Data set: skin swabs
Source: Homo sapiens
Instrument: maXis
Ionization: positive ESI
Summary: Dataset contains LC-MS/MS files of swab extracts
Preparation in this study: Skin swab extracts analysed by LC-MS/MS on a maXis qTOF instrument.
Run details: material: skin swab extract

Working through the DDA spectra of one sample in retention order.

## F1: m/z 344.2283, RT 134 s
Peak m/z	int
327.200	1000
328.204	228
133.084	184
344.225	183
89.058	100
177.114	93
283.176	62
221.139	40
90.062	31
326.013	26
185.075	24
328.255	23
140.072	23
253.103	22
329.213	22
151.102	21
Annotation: Fragment formulas: 327.200 C14H31O8+, 283.176 C12H27O7+, 177.114 C8H17O4+, 133.084 C6H13O3+, 89.058 C4H9O2+. Best structure, with high confidence: heptaethylene glycol, OCCOCCOCCOCCOCCOCCOCCO (C14H30O8, [M+NH4]+). (p = 0.96).
Candidates for C14H30O8 [M+NH4]+, with the chance of each: heptaethylene glycol, OCCOCCOCCOCCOCCOCCOCCO, p=0.96; something else, p=0.04

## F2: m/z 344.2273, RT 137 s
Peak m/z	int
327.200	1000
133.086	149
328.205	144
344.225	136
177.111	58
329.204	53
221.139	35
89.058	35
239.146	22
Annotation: Assigned ions: 327.200 C14H31O8+, 177.111 C8H17O4+, 133.086 C6H13O3+. Best structure, with high confidence: heptaethylene glycol, OCCOCCOCCOCCOCCOCCOCCO (C14H30O8, [M+NH4]+). (p = 0.96).
Candidates for C14H30O8 [M+NH4]+, with the chance of each: heptaethylene glycol, OCCOCCOCCOCCOCCOCCOCCO, p=0.96; something else, p=0.04

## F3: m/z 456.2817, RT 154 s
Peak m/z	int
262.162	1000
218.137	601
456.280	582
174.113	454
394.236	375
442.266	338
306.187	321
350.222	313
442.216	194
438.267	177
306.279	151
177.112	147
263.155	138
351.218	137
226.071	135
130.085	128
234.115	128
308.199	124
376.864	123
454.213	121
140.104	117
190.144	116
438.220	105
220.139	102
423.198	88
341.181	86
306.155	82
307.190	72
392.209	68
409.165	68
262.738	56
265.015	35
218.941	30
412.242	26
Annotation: Composition C20H42NO10+; not identified further. This ion alone may not settle the call. (p = 0.95)

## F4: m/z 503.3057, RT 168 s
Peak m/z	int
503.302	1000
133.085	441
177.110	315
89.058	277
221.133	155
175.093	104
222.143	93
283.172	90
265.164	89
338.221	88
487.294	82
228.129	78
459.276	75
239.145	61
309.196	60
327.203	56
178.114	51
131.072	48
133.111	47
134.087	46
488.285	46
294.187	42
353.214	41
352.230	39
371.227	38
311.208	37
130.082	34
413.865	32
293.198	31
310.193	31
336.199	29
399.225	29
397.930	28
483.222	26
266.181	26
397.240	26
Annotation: Composition C22H47O12+; not identified further. Likely class: Organooxygen compounds. (p = 0.99)

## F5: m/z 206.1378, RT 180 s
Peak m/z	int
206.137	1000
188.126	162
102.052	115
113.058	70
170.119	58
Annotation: Assigned ions: 188.126 C9H18NO3+, 113.058 C6H9O2+. Composition C9H20NO4+; not identified further. (p = 1.00)

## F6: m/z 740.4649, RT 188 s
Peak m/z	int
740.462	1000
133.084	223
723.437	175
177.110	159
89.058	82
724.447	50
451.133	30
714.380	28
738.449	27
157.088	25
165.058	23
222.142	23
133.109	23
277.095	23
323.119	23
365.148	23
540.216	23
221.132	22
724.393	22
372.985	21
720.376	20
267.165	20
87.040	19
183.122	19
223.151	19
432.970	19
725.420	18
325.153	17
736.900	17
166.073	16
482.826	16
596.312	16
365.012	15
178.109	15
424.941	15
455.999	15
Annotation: Best structure, with high confidence: HO-PEG16-OH, OCCOCCOCCOCCOCCOCCOCCOCCOCCOCCOCCOCCOCCOCCOCCOCCO (C32H66O17, [M+NH4]+). (p = 0.98).
Candidates for C32H66O17 [M+NH4]+, with the chance of each: HO-PEG16-OH, OCCOCCOCCOCCOCCOCCOCCOCCOCCOCCOCCOCCOCCOCCOCCOCCO, p=0.98; something else, p=0.02

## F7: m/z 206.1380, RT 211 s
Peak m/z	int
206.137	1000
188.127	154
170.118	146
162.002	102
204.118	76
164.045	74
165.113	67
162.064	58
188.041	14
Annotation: Assigned ions: 188.127 C9H18NO3+, 170.118 C9H16NO2+. Composition C9H20NO4+; not identified further. (p = 0.95)

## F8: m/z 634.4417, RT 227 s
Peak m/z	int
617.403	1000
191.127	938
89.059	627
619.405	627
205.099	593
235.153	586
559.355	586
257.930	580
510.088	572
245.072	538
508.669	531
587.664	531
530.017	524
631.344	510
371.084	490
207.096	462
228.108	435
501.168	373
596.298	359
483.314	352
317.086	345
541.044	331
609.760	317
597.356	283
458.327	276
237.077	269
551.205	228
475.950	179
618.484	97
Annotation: Unknown.

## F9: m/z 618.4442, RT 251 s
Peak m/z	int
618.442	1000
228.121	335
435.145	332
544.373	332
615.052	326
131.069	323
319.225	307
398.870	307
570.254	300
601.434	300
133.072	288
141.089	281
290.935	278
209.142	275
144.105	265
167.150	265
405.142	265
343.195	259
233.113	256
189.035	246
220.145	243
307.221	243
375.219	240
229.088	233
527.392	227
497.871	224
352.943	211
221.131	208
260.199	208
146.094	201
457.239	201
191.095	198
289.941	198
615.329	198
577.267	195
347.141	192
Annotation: No annotation.

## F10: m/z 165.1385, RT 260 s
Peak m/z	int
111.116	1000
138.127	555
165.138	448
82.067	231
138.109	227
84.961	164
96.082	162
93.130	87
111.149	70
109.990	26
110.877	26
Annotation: Assigned ions: 138.127 C9H16N+, 111.116 C8H15+, 96.082 C6H10N+. C10H17N2+; most likely C10H16N2 as [M+H]+. No structure assigned. (p = 0.93).
Candidates for C10H16N2 [M+H]+, with the chance of each: 2,5-diisocyano-2,5-dimethylhexane, [C-]#[N+]C(C)(C)CCC(C)(C)[N+]#[C-], p=0.30; 1,8-diisocyanooctane, [C-]#[N+]CCCCCCCC[N+]#[C-], p=0.15; 2,2,5,5-tetramethylhexanedinitrile, CC(C)(C#N)CCC(C)(C)C#N, p=0.11; 2,5-diisocyano-2,4-dimethylhexane, [C-]#[N+]C(C)C(C)CC(C)(C)[N+]#[C-], p=0.05; something else, p=0.39

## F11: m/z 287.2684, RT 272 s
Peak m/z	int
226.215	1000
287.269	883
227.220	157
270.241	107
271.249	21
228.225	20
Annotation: Assigned ions: 270.241 C16H32NO2+, 226.215 C14H28NO+. C16H35N2O2+; most likely C16H34N2O2 as [M+H]+. No structure assigned. (p = 0.99).
Candidates for C16H34N2O2 [M+H]+, with the chance of each: N-[2-(2-hydroxyethylamino)ethyl]dodecanamide, CCCCCCCCCCCC(=O)NCCNCCO, p=0.47; N-(2-aminoethyl)-N-(2-hydroxyethyl)dodecanamide, CCCCCCCCCCCC(=O)N(CCN)CCO, p=0.05; something else, p=0.48

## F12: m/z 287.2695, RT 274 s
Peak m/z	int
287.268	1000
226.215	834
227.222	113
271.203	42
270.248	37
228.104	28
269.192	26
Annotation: C16H35N2O2+; most likely C16H34N2O2 as [M+H]+. No structure assigned. (p = 0.99).
Candidates for C16H34N2O2 [M+H]+, with the chance of each: N-[2-(2-hydroxyethylamino)ethyl]dodecanamide, CCCCCCCCCCCC(=O)NCCNCCO, p=0.47; N-(2-aminoethyl)-N-(2-hydroxyethyl)dodecanamide, CCCCCCCCCCCC(=O)N(CCN)CCO, p=0.05; something else, p=0.48

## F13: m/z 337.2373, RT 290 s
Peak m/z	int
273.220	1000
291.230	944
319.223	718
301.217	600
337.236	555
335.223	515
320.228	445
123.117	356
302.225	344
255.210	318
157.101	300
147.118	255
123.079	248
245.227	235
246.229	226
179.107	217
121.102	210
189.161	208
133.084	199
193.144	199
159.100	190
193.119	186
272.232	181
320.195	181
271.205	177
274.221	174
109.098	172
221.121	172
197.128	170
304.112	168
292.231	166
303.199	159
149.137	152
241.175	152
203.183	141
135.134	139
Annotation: Assigned ions: 319.223 C20H31O3+, 301.217 C20H29O2+, 291.230 C19H31O2+, 273.220 C19H29O+. Composition C20H33O4+; not identified further. (p = 1.00)

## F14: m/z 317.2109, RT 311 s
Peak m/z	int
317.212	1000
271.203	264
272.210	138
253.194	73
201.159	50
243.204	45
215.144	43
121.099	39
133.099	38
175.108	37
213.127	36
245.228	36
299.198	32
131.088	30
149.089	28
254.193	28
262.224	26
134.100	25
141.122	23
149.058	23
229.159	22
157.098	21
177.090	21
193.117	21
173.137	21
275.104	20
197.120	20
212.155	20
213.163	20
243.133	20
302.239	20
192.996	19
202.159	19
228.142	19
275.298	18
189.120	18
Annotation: Composition C20H29O3+; not identified further. (p = 0.99)

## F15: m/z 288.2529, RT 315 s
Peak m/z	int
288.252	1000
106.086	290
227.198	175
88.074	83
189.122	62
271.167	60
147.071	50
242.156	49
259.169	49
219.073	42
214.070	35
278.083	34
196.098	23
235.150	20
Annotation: Assigned ions: 227.198 C14H27O2+, 106.086 C4H12NO2+, 88.074 C4H10NO+. Lauryl diethanolamide, CCCCCCCCCCCC(=O)N(CCO)CCO or a close isomer (C16H33NO3, [M+H]+). Likely class: Fatty Acyls. (p = 0.95).
Candidates for C16H33NO3 [M+H]+, with the chance of each: Lauryl diethanolamide, CCCCCCCCCCCC(=O)N(CCO)CCO, p=0.44; something else, p=0.56

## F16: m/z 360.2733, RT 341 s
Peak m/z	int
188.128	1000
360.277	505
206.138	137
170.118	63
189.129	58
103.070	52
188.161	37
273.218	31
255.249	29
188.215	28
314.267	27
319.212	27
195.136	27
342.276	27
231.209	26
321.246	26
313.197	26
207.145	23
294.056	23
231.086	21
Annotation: Fragments: 206.138 C9H20NO4+, 188.128 C9H18NO3+, 170.118 C9H16NO2+. C19H38NO5+; most likely C19H37NO5 as [M+H]+. No structure assigned. Likely class: Fatty Acyls. (p = 0.94).
Candidates for C19H37NO5 [M+H]+, with the chance of each: CCCCCCCCCC(=O)OCCCNC(=O)C(O)C(C)(C)CO (in silico), p=0.18; something else, p=0.82

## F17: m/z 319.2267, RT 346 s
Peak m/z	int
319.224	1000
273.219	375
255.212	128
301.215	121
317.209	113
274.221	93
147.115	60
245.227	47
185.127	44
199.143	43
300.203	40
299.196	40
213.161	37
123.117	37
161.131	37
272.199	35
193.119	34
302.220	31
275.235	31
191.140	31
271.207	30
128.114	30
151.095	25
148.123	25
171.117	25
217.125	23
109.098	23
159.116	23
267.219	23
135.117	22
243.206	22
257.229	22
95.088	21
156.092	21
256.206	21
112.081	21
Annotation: Fragment formulas: 273.219 C19H29O+, 255.212 C19H27+. Composition C20H31O3+; not identified further. (p = 1.00)

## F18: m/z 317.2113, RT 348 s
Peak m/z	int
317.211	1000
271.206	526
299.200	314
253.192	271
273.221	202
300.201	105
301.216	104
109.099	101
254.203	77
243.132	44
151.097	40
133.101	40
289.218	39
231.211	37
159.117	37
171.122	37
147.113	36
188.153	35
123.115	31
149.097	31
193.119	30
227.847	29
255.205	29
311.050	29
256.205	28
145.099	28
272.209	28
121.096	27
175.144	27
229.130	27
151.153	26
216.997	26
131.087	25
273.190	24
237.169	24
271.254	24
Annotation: Fragment formulas: 299.200 C20H27O2+, 271.206 C19H27O+, 253.192 C19H25+. Composition C20H29O3+; not identified further. (p = 0.99)
